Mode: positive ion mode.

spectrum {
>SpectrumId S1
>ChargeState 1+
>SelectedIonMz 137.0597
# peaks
	55.0182:2%
	67.0543:5% C5H7+ loss of C3H2O2
	68.9973:1%
	79.0542:7% C6H7+ loss of C2H2O2
	81.0335:2%
	81.0699:31% C6H9+ loss of C2O2
	82.0732:1%
	91.0542:19% C7H7+ loss of CH2O2
	92.0575:2%
	93.0699:6% C7H9+ loss of CO2
	94.0413:1%
	95.0491:4% C6H7O+ loss of C2H2O
	95.0855:3%
	109.0648:57% C7H9O+ loss of CO
	109.1010:2%
	110.0600:7%
	110.0682:3%
	114.9708:3%
	119.0491:11% C8H7O+ loss of H2O
	120.0443:2%
	122.0362:7% C7H6O2+•
	127.0753:2%
	137.0597:100% C8H9O2+ precursor
}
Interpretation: Composition C8H9O2+; not identified further. Observed at 53 s.

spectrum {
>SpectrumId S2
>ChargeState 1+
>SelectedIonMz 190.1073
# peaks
	72.0808:2%
	81.0699:7% C6H9+
	93.0698:3%
	99.0440:3%
	101.0596:2%
	105.0697:3%
	105.9628:3%
	107.0854:2%
	109.0648:10% C7H9O+ loss of CH7NO3
	111.0440:7% C6H7O2+ loss of C2H9NO2
	116.9661:3%
	121.9661:12%
	125.0959:2%
	127.0753:15% C7H11O2+ loss of CH5NO2
	129.0544:3%
	131.0857:3%
	137.0597:69% C8H9O2+ loss of 2 H2O + NH3
	138.0631:2%
	139.9821:7%
	144.9819:2%
	145.0648:2%
	145.1012:4%
	147.0639:3%
	147.1167:3%
	149.0233:44%
	149.0961:2%
	150.0258:3%
	155.0701:31% C8H11O3+ loss of H2O + NH3
	162.0548:24%
	163.0750:3%
	166.9867:4%
	167.9769:17%
	173.0808:100% C8H13O4+ loss of NH3
	174.0844:5%
	190.1067:2% C8H16NO4+ precursor
}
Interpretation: C8H16NO4+; most likely C8H12O4 as [M+NH4]+. No structure assigned. Observed at 57 s.

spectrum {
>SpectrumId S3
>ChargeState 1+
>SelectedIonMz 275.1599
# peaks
	55.0545:7% C4H7+
	71.0492:6% C4H7O+
	72.0808:10% C4H10N+
	83.0604:8% C4H7N2+
	83.0855:13% C6H11+
	84.0443:16% C4H6NO+
	95.0855:5% C7H11+
	97.0649:7% C6H9O+
	99.0440:9% C5H7O2+
	101.0709:20% C4H9N2O+
	109.0648:5% C7H9O+
	111.0443:6% C6H7O2+
	111.0804:100% C7H11O+
	113.9636:28%
	128.1069:16% C7H14NO+
	129.0657:42% C5H9N2O2+
	130.0499:58% C5H8NO3+
	131.9742:16%
	139.0751:5% C8H11O2+
	147.0763:51% C5H11N2O3+
	154.9901:6%
	193.0858:9% C11H13O3+ loss of CH10N2O2
	211.0964:6% C11H15O4+ loss of CH8N2O
	211.9308:18%
	216.1229:10% C10H18NO4+ loss of C2H5NO
	217.1046:10%
	221.0804:12%
	223.0966:12%
	229.9431:5%
	239.0912:17%
	239.1408:6%
	240.1227:11% C12H18NO4+ loss of H2O + NH3
	241.1069:12%
	253.0186:8%
	257.1052:7%
	257.1497:50% C12H21N2O4+ loss of H2O
}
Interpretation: C12H23N2O5+; most likely C12H22N2O5 as [M+H]+. No structure assigned. Observed at 63 s.
Chance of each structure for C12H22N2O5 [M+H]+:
10% N(2)-(3-hydroxy-3-methylhexanoyl)-glutamine, CCCC(C)(O)CC(=O)NC(CCC(N)=O)C(=O)O
3% 5-amino-2-(3-hydroxyheptanoylamino)-5-oxopentanoic acid, CCCCC(O)CC(=O)NC(CCC(N)=O)C(=O)O (in silico)
87% not listed

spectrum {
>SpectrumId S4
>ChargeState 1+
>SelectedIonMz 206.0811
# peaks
	76.0757:8%
	81.0699:3% C6H9+
	93.0698:2% C7H9+
	95.0490:2% C6H7O+
	95.0855:3%
	99.0441:3% C5H7O2+
	102.0550:2% C4H8NO2+
	105.0699:3% C8H9+
	107.0856:2% C8H11+ loss of C3HNO3
	116.0530:2%
	119.0854:3% C9H11+ loss of C2HNO3
	123.0804:13% C8H11O+ loss of C3HNO2
	124.0834:2%
	133.1010:2%
	135.0804:2% C9H11O+ loss of C2HNO2
	137.0597:4% C8H9O2+ loss of C3H3NO
	141.0908:2%
	146.0601:2% C9H8NO+ loss of C2H4O2
	147.0420:4%
	147.0802:3% C10H11O+ loss of CHNO2
	149.0961:4%
	151.0753:8% C9H11O2+ loss of C2HNO
	159.0799:2%
	159.1166:2%
	161.0596:3% C10H9O2+ loss of CH3NO
	161.0959:4%
	165.0909:2%
	169.0859:4%
	178.0494:3% C9H8NO3+ loss of C2H4
	179.0704:2% C10H11O3+ loss of HCN
	187.0961:4%
	188.0698:2% C11H10NO2+ loss of H2O
	188.1278:3%
	189.0910:3%
	191.0576:5% C10H9NO3+•
	206.0810:100% C11H12NO3+ precursor
}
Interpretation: Composition C11H12NO3+; not identified further. Observed at 67 s.

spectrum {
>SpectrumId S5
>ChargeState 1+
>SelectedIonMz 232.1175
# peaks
	55.0545:10% C4H7+
	60.0446:32%
	71.0491:8% C4H7O+
	72.0808:100%
	81.0699:14% C6H9+
	93.0698:10% C7H9+
	95.0491:16% C6H7O+
	97.0650:13% C6H9O+
	99.0440:21% C5H7O2+
	101.0598:10% C5H9O2+
	107.0854:9% C8H11+
	109.0648:16% C7H9O+
	111.0440:11% C6H7O2+
	111.0803:13% C7H11O+
	111.9681:9%
	113.0597:15% C6H9O2+
	114.0912:12%
	123.0805:9% C8H11O+
	125.0596:16% C7H9O2+
	127.0751:10% C7H11O2+
	135.0804:8% C9H11O+ loss of CH7NO4
	137.0596:21% C8H9O2+ loss of C2H9NO3
	139.0756:9% C8H11O2+ loss of C2H7NO3
	143.0708:15% C7H11O3+ loss of C3H7NO2
	151.0753:27% C9H11O2+ loss of CH7NO3
	155.0702:22% C8H11O3+ loss of C2H7NO2
	167.0699:11% C9H11O3+ loss of CH7NO2
	169.0858:37% C9H13O3+ loss of CH5NO2
	171.0654:11% C8H11O4+ loss of C2H7NO
	173.0814:10% C8H13O4+ loss of C2H5NO
	179.0703:23% C10H11O3+ loss of 2 H2O + NH3
	179.1065:28%
	197.0807:48% C10H13O4+ loss of H2O + NH3
	197.1172:18%
	214.1084:13%
	215.0909:43% C10H15O5+ loss of NH3
}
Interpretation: Composition C10H18NO5+; not identified further. Observed at 69 s.

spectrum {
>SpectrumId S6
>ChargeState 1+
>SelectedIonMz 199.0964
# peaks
	69.0699:7% C5H9+
	71.0492:8% C4H7O+
	74.0964:10%
	81.0699:9% C6H9+
	88.9683:8%
	91.0541:6% C7H7+
	93.0699:29% C7H9+
	95.0491:43% C6H7O+
	95.0854:8% C7H11+
	97.0647:11% C6H9O+
	99.0440:20% C5H7O2+
	106.9919:6%
	107.0855:19% C8H11+ loss of C2H4O4
	109.0648:11% C7H9O+ loss of C3H6O3
	111.0804:16% C7H11O+ loss of C3H4O3
	121.0647:19% C8H9O+ loss of C2H6O3
	123.0441:9% C7H7O2+ loss of C3H8O2
	125.0025:20%
	125.0961:15% C8H13O+ loss of C2H2O3
	128.9507:32%
	135.0804:47% C9H11O+ loss of CH2O2 + H2O
	135.9454:10%
	139.0753:28% C8H11O2+ loss of C2H4O2
	140.0468:18% C7H8O3+•
	146.9612:39%
	153.0909:41% C9H13O2+ loss of CH2O2
	153.9558:13%
	154.0851:7%
	155.0702:14% C8H11O3+ loss of C2H4O
	158.0027:14%
	158.9612:19%
	163.0752:35% C10H11O2+ loss of 2 H2O
	176.0133:12%
	176.9693:10%
	181.0858:100% C10H13O3+ loss of H2O
	199.0956:27% C10H15O4+ precursor
}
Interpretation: Composition C10H15O4+; not identified further. Observed at 73 s.

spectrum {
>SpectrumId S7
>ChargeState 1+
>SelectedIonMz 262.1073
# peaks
	70.0652:11% C4H8N+
	72.0808:7% C4H10N+
	87.0440:100% C4H7O2+
	95.0490:8% C6H7O+
	99.0440:16% C5H7O2+
	102.0914:5%
	109.0647:5% C7H9O+
	111.0440:8% C6H7O2+
	113.0595:6% C6H9O2+
	113.9637:7%
	127.0751:6% C7H11O2+
	129.0545:5% C6H9O3+
	131.0704:6% C6H11O3+
	131.9739:5%
	146.0600:17% C9H8NO+
	151.0753:9% C9H11O2+
	153.0912:5% C9H13O2+
	155.0703:9% C8H11O3+
	159.0440:15% C10H7O2+
	163.0753:11% C10H11O2+ loss of C4H5NO2
	170.0962:13% C12H12N+ loss of C2H4O4
	173.0808:68% C8H13O4+ loss of C6H3N
	181.0858:8% C10H13O3+ loss of C4H3NO
	198.0913:88% C13H12NO+ loss of CH2O2 + H2O
	199.0956:11%
	200.1071:34% C13H14NO+ loss of CH2O3
	209.0807:15% C11H13O4+ loss of C3H3N
	209.1169:10%
	216.1019:6% C13H14NO2+ loss of CH2O2
	221.0782:6%
	226.0860:84% C14H12NO2+ loss of 2 H2O
	227.0902:20%
	227.1246:5%
	244.0965:78% C14H14NO3+ loss of H2O
	245.1003:11%
	262.1079:80% C14H16NO4+ precursor
}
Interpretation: C14H16NO4+; most likely C14H15NO4 as [M+H]+. No structure assigned. Observed at 74 s.

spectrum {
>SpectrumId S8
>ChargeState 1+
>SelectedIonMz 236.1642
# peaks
	81.0699:4% C6H9+
	83.0490:3% C5H7O+
	87.0440:7% C4H7O2+
	91.0542:39% C7H7+
	95.0491:5% C6H7O+
	95.0855:3% C7H11+
	99.0439:4% C5H7O2+
	101.0597:5% C5H9O2+
	113.0597:4% C6H9O2+
	113.9638:4%
	131.9743:4%
	144.1019:14% C7H14NO2+ loss of C7H8
	149.0595:3% C9H9O2+ loss of C5H13N
	149.0961:3% C10H13O+ loss of C4H9NO
	163.0753:3% C10H11O2+ loss of C4H11N
	172.9421:3%
	173.0957:4% C12H13O+ loss of C2H9NO
	174.1279:4% C12H16N+ loss of C2H6O2
	176.0700:3%
	177.0909:5% C11H13O2+ loss of C3H9N
	190.0486:3%
	190.1225:8% C12H16NO+ loss of C2H6O
	190.9529:4%
	191.0697:4%
	191.1063:4% C12H15O2+ loss of C2H7N
	195.0630:5%
	195.0865:4%
	195.9581:3%
	201.0182:4%
	201.0753:4%
	213.9689:4%
	218.0816:4%
	218.1173:10%
	219.0643:4%
	219.1007:8%
	236.1644:100% C14H22NO2+ precursor
}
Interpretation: Composition C14H22NO2+; not identified further. Observed at 76 s.

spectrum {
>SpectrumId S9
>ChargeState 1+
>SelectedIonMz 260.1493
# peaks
	72.0808:5%
	95.0491:11% C6H7O+
	96.0808:6%
	97.0649:9% C6H9O+
	99.0441:16% C5H7O2+
	100.1121:33%
	101.0597:6% C5H9O2+
	111.0440:7% C6H7O2+
	113.0596:10% C6H9O2+
	114.0913:100%
	115.0946:11%
	118.1226:7%
	125.0598:6% C7H9O2+
	128.0706:6%
	143.0702:7% C7H11O3+
	143.1066:6% C8H15O2+
	153.0910:9% C9H13O2+
	161.0957:6% C11H13O+ loss of CH9NO4
	165.0909:7% C10H13O2+ loss of C2H9NO3
	167.0701:7% C9H11O3+ loss of C3H11NO2
	169.0862:7% C9H13O3+ loss of C3H9NO2
	170.1175:8% C9H16NO2+ loss of C3H6O3
	172.9423:10%
	178.0858:10% C10H12NO2+ loss of C2H10O3
	179.1063:11% C11H15O2+ loss of CH7NO3
	187.0965:29% C9H15O4+ loss of C3H7NO
	190.9531:11%
	195.9586:8%
	207.1016:15% C12H15O3+ loss of 2 H2O + NH3
	213.9690:10%
	224.1284:9% C12H18NO3+ loss of 2 H2O
	225.0768:6%
	225.1119:23% C12H17O4+ loss of H2O + NH3
	241.1545:17%
	242.1364:7%
	243.0845:6%
}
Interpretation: Composition C12H22NO5+; not identified further. Observed at 78 s.

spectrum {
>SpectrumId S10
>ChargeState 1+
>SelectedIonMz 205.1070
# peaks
	60.0446:7%
	76.0757:5%
	79.0543:5% C6H7+
	81.0699:12% C6H9+
	85.0284:3%
	95.0855:17% C7H11+
	97.0283:3%
	97.0649:3%
	99.0439:6% C5H7O2+
	105.0699:10% C8H9+
	107.0852:3%
	115.0754:5% C6H11O2+ loss of C3H6O3
	116.0529:3%
	117.0699:3%
	121.0647:3%
	123.0804:100% C8H11O+ loss of CH6O4
	124.0837:5%
	126.0550:3%
	131.0854:5%
	133.0648:3%
	135.0806:3%
	141.0909:25% C8H13O2+ loss of CH2O2 + H2O
	145.0650:4%
	145.1009:3%
	147.0423:4%
	149.0230:5%
	151.0753:69% C9H11O2+ loss of 3 H2O
	152.0788:4%
	159.0807:6%
	159.1166:9%
	163.0749:4%
	169.0858:47% C9H13O3+ loss of 2 H2O
	170.0896:3%
	177.0904:5%
	187.0966:47% C9H15O4+ loss of H2O
	189.0769:3%
}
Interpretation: C9H17O5+; most likely C9H16O5 as [M+H]+. No structure assigned. Observed at 80 s.

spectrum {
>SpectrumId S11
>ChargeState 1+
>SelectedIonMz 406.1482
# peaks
	72.0808:2%
	86.0599:2%
	87.0440:6% C4H7O2+
	104.0706:29% C4H10NO2+
	123.0441:10% C7H7O2+
	137.0597:3%
	139.0390:7% C7H7O3+
	147.0436:5% C9H7O2+
	151.0389:37% C8H7O3+
	152.0425:3%
	153.0544:3%
	163.0384:2%
	165.0547:5% C9H9O3+
	181.0497:6% C9H9O4+
	193.0492:5% C10H9O4+
	217.0378:7%
	235.0488:3%
	259.0482:2%
	285.0759:3%
	303.0862:100% C16H15O6+
	304.0893:12%
	347.1667:2%
}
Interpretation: C20H24NO8+; most likely C20H23NO8 as [M+H]+. No structure assigned. Observed at 80 s.
Chance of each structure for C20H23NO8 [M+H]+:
20% O=C(O)CCCNCc1c(O)cc(O)c2c1OC(c1ccc(O)c(O)c1)C(O)C2 (in silico)
80% not listed

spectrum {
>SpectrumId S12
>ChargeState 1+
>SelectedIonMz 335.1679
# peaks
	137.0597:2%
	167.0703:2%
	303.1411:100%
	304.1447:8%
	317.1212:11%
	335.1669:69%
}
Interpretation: Unassigned. Observed at 82 s.

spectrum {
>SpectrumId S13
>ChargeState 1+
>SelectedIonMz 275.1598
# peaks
	55.0545:7% C4H7+
	72.0808:11% C4H10N+
	74.0964:7% C4H12N+
	81.0699:4% C6H9+
	83.0603:7% C4H7N2+
	83.0855:13% C6H11+
	84.0444:17% C4H6NO+
	97.0647:7% C6H9O+
	99.0441:7% C5H7O2+
	101.0709:20% C4H9N2O+
	109.0649:5% C7H9O+
	111.0804:100% C7H11O+
	113.9637:14%
	116.0340:8% C4H6NO3+
	128.1069:19% C7H14NO+
	129.0657:43% C5H9N2O2+
	130.0498:63% C5H8NO3+
	131.9741:8%
	147.0763:48% C5H11N2O3+
	156.1381:5% C9H18NO+
	162.0397:6% C5H8NO5+
	179.0703:6% C10H11O3+ loss of C2H12N2O2
	185.1171:5% C10H17O3+ loss of C2H6N2O2
	187.1329:5% C10H19O3+ loss of C2H4N2O2
	193.0854:5% C11H13O3+ loss of CH10N2O2
	195.1013:5% C11H15O3+ loss of CH8N2O2
	211.9309:12%
	221.0807:7%
	223.0963:8%
	232.0263:4%
	239.0906:9%
	239.1427:6%
	240.1230:9% C12H18NO4+ loss of H2O + NH3
	241.1062:10%
	257.0099:6%
	257.1495:49% C12H21N2O4+ loss of H2O
}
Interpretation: C12H23N2O5+; most likely C12H22N2O5 as [M+H]+. No structure assigned. Likely class: Carboxylic acids and derivatives. Observed at 84 s.
Chance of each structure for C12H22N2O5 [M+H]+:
10% N(2)-(3-hydroxy-3-methylhexanoyl)-glutamine, CCCC(C)(O)CC(=O)NC(CCC(N)=O)C(=O)O
3% 5-amino-2-(3-hydroxyheptanoylamino)-5-oxopentanoic acid, CCCCC(O)CC(=O)NC(CCC(N)=O)C(=O)O (in silico)
87% not listed

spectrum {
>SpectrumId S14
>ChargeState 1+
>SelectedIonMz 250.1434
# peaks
	59.0494:8% C3H7O+
	81.0698:4% C6H9+
	91.0542:7% C7H7+
	95.0490:3% C6H7O+
	99.0441:7% C5H7O2+
	105.0336:7% C7H5O+
	105.0699:3% C8H9+
	107.0857:3% C8H11+
	111.0805:3% C7H11O+
	123.0804:5% C8H11O+
	135.0799:3% C9H11O+
	144.0803:7% C10H10N+
	145.1010:4% C11H13+
	146.0963:12% C10H12N+
	151.0754:5% C9H11O2+ loss of C5H9NO
	159.1165:3% C12H15+ loss of C2H5NO3
	163.0754:3% C10H11O2+ loss of C4H9NO
	169.0859:5% C9H13O3+ loss of C5H7N
	176.0702:3% C10H10NO2+ loss of C4H10O
	186.1278:9% C13H16N+ loss of CH2O2 + H2O
	187.0961:5%
	187.1119:3% C13H15O+ loss of CH5NO2
	190.0860:17% C11H12NO2+ loss of C3H8O
	191.0708:5% C11H11O3+ loss of C3H9N
	204.0806:4%
	204.1381:16% C13H18NO+ loss of CH2O2
	205.0851:5% C12H13O3+ loss of C2H7N
	205.1222:4% C13H17O2+ loss of CH3NO
	209.0789:4%
	215.0887:3%
	232.0764:25%
	232.0969:5%
	232.1331:27% C14H18NO2+ loss of H2O
	233.0779:6%
	233.1171:3% C14H17O3+ loss of NH3
	250.1434:100% C14H20NO3+ precursor
}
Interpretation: Composition C14H20NO3+; not identified further. Observed at 85 s.

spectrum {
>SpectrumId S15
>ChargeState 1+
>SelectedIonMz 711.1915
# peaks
	73.0283:7% C3H5O2+
	123.0441:35% C7H7O2+
	127.0390:100% C6H7O3+
	135.0438:15% C8H7O2+
	139.0389:75% C7H7O3+
	147.0439:5% C9H7O2+
	151.0391:14% C8H7O3+
	163.0388:44% C9H7O3+
	165.0547:9% C9H9O3+
	167.0339:2%
	205.0480:2%
	229.0487:2%
	233.0440:6% C12H9O5+
	243.0651:5% C14H11O4+
	247.0598:44% C13H11O5+
	248.0633:2%
	257.0440:7% C14H9O5+
	259.0598:14% C14H11O5+
	269.0446:2%
	271.0594:29% C15H11O5+
	275.0548:27% C14H11O6+
	283.0594:12% C16H11O5+
	287.0549:33% C15H11O6+
	289.0707:30% C15H13O6+
	290.0733:3%
	291.0863:49% C15H15O6+
	292.0899:6%
	299.0544:6% C16H11O6+
	301.0706:21% C16H13O6+
	303.0851:5%
	409.0922:27% C22H17O8+
	410.0942:3%
	411.1075:5% C22H19O8+
	427.1030:25% C22H19O9+
	428.1064:3%
	579.1492:6% C30H27O12+
}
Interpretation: C35H35O16+; most likely C35H34O16 as [M+H]+. No structure assigned. Observed at 88 s.
Chance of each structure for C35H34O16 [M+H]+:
16% Oc1cc(O)c2c(c1)OC(c1ccc(O)c(O)c1)C(OC1OCC(O)C(O)C1O)C2c1c(O)cc(O)c2c1OC(c1ccc(O)c(O)c1)C(O)C2 (in silico)
6% Oc1cc(O)c2c(c1)OC(c1ccc(O)c(O)c1)C(O)C2c1c(OC2OCC(O)C(O)C2O)cc(O)c2c1OC(c1ccc(O)c(O)c1)C(O)C2
78% not listed

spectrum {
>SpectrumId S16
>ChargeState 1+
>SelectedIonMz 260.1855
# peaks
	85.0649:6% C5H9O+
	95.0491:9% C6H7O+
	97.0648:6% C6H9O+
	99.0440:23% C5H7O2+
	100.1120:54% C6H14N+
	109.1011:6% C8H13+
	113.0597:13% C6H9O2+
	114.0913:46% C6H12NO+
	118.1225:8% C6H16NO+
	125.0597:7% C7H9O2+
	143.0702:7% C7H11O3+
	146.0447:9% C5H8NO4+
	153.0907:6%
	156.1384:20% C9H18NO+
	161.0961:7% C11H13O+ loss of C2H13NO3
	165.0907:9% C10H13O2+ loss of C3H13NO2
	167.0700:7%
	169.0862:8%
	170.1172:10% C9H16NO2+ loss of C4H10O2
	172.9425:7%
	178.0859:17%
	179.1063:24% C11H15O2+ loss of C2H11NO2
	187.0965:52% C9H15O4+ loss of C4H11N
	188.1280:7% C9H18NO3+ loss of C4H8O
	189.0908:8%
	190.9524:7%
	201.1120:6% C10H17O4+ loss of C3H9N
	207.1014:29%
	213.9691:8%
	225.0777:8%
	225.1120:43%
	237.0072:6%
	242.1381:10%
	242.1746:8% C13H24NO3+ loss of H2O
	243.1215:10%
	260.1862:100% C13H26NO4+ precursor
}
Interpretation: Composition C13H26NO4+; not identified further. Observed at 92 s.

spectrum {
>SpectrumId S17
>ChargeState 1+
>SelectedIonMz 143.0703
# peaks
	55.0181:4% C3H3O+ loss of C4H8O2
	55.0545:14% C4H7+ loss of C3H4O3
	57.0701:4% C4H9+ loss of C3H2O3
	67.0543:5% C5H7+ loss of C2H4O3
	69.0335:8% C4H5O+ loss of C3H6O2
	69.0699:100% C5H9+ loss of C2H2O3
	70.0652:6%
	71.0492:40% C4H7O+ loss of C3H4O2
	72.0807:8%
	73.0648:23% C4H9O+ loss of C3H2O2
	79.0542:21% C6H7+ loss of CH2O2 + H2O
	81.0334:6% C5H5O+ loss of C2H6O2
	81.0699:9% C6H9+ loss of CH2O3
	83.0491:13% C5H7O+ loss of C2H4O2
	83.0855:12%
	84.0445:4%
	84.9597:7%
	85.0285:5% C4H5O2+ loss of C3H6O
	85.0648:22% C5H9O+ loss of C2H2O2
	97.0076:9%
	97.0284:8% C5H5O2+ loss of C2H6O
	97.0648:43% C6H9O+ loss of CH2O2
	97.1012:17%
	98.0599:25%
	98.0680:5%
	98.0963:4%
	102.0131:4%
	107.0855:23%
	115.0753:8% C6H11O2+ loss of CO
	120.0235:78%
	125.0233:37%
	125.0596:18% C7H9O2+ loss of H2O
	125.0960:22%
	126.0547:6%
	130.0099:8%
	143.0704:29% C7H11O3+ precursor
}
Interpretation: Composition C7H11O3+; not identified further. Observed at 94 s.

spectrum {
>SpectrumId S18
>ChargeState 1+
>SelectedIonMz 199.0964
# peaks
	69.0699:9% C5H9+
	71.0492:9% C4H7O+
	74.0964:13%
	81.0699:10% C6H9+
	88.9684:8%
	93.0699:30% C7H9+
	95.0491:55% C6H7O+
	95.0855:7% C7H11+
	97.0648:17% C6H9O+
	99.0440:26% C5H7O2+
	106.9919:8%
	107.0855:18% C8H11+ loss of C2H4O4
	109.0647:8% C7H9O+ loss of C3H6O3
	111.0804:27% C7H11O+ loss of C3H4O3
	121.0647:12% C8H9O+ loss of C2H6O3
	121.1012:7% C9H13+ loss of CH2O4
	123.0441:9% C7H7O2+ loss of C3H8O2
	125.0025:26%
	125.0960:9% C8H13O+ loss of C2H2O3
	128.9507:33%
	135.0804:48% C9H11O+ loss of CH2O2 + H2O
	135.9454:11%
	139.0753:27% C8H11O2+ loss of C2H4O2
	140.0468:20% C7H8O3+•
	146.9613:37%
	152.0422:13%
	153.0909:40% C9H13O2+ loss of CH2O2
	153.9559:11%
	155.0702:12% C8H11O3+ loss of C2H4O
	158.0027:15%
	158.9612:21%
	163.0753:44% C10H11O2+ loss of 2 H2O
	176.0132:13%
	176.9701:11%
	181.0858:100% C10H13O3+ loss of H2O
	199.0962:27% C10H15O4+ precursor
}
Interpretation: C10H15O4+; most likely C10H14O4 as [M+H]+. No structure assigned. Observed at 95 s.

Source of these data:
Source given for the study: built environment
MS platform: Q Exactive
Material: wood surface swab
Setting: teaching building
Method: C18 positive ESI Q Exactive Plus
Extract: 50% ethanol
Surface location: Male Statue
Title: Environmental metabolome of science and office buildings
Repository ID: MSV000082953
